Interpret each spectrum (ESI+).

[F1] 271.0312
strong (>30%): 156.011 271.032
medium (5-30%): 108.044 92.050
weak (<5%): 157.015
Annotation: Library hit: sulfamethizole; C9H10N4O2S2; [M+H]+; Cc1nnc(NS(=O)(=O)c2ccc(N)cc2)s1. Retention time: 2.5 min.
Annotated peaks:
m/z 271.032 precursor
m/z 156.011 C6H6NO2S+
m/z 108.044 C6H6NO+
m/z 92.050 C6H6N+

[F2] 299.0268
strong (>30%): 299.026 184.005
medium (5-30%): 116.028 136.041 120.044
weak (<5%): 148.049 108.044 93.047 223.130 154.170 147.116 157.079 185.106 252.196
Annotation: Likely formula C10H10N4O3S2 ([M+H]+, ion C10H11N4O3S2+). Estimated probability 0.91. Retention time: 2.7 min.
Annotated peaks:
m/z 299.026 precursor
m/z 184.005 C5H4N4O2S+•
m/z 148.049 C7H6N3O+
m/z 120.044 C7H6NO+
m/z 116.028 C3H6N3S+
m/z 108.044 C6H6NO+
Possible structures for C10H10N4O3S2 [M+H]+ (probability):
Cc1nnc(NS(=O)(=O)c2ccc(NC=O)cc2)s1 (in silico): 0.11
4-[(5-methyl-1,3,4-thiadiazol-2-yl)sulfamoyl]benzamide, Cc1nnc(NS(=O)(=O)c2ccc(C(N)=O)cc2)s1: 0.04
not listed: 0.85

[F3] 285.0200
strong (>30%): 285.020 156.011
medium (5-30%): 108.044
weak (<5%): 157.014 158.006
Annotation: C10H9ClN4O2S, seen as [M+H]+; assigned to Sulfachloropyridazine, Nc1ccc(S(=O)(=O)Nc2ccc(Cl)nn2)cc1. Estimated probability 0.91. Retention time: 2.8 min.
Annotated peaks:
m/z 285.020 precursor
m/z 156.011 C6H6NO2S+
m/z 108.044 C6H6NO+
Possible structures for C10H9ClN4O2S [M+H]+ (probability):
Sulfachloropyridazine, Nc1ccc(S(=O)(=O)Nc2ccc(Cl)nn2)cc1: 0.91
Sulfaclozine, Nc1ccc(S(=O)(=O)Nc2cncc(Cl)n2)cc1: 0.04
not listed: 0.05

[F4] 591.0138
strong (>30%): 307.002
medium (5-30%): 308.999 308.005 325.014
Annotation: Composition C20H18Cl2N8NaO4S2+; not identified further. Estimated probability 0.97. Retention time: 2.8 min.

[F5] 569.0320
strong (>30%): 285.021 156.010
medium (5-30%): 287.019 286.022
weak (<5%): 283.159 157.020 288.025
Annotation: Composition C20H19Cl2N8O4S2+; not identified further. Likely class: Benzene and substituted derivatives. Estimated probability 0.99. Retention time: 2.9 min.

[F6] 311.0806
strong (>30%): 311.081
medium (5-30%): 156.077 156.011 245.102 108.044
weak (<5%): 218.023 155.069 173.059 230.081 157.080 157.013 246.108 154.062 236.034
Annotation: Putatively Sulfadimethoxine (C12H14N4O4S, [M+H]+): COc1cc(NS(=O)(=O)c2ccc(N)cc2)nc(OC)n1 Could also be Sulfadoxine (COc1ncnc(NS(=O)(=O)c2ccc(N)cc2)c1OC). Retention time: 3.5 min.
Annotated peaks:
m/z 311.081 precursor
m/z 245.102 C12H13N4O2+ (H2O2S lost)
m/z 218.023 C6H8N3O4S+ (C6H7N lost)
m/z 156.077 C6H10N3O2+
m/z 156.011 C6H6NO2S+
m/z 108.044 C6H6NO+

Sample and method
Mass spectrometer: maXis
Study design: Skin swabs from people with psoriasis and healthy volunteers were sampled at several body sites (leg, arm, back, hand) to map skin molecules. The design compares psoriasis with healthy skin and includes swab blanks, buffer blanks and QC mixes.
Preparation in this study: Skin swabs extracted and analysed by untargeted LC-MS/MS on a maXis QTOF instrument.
This injection: run type: pooled QC
Study: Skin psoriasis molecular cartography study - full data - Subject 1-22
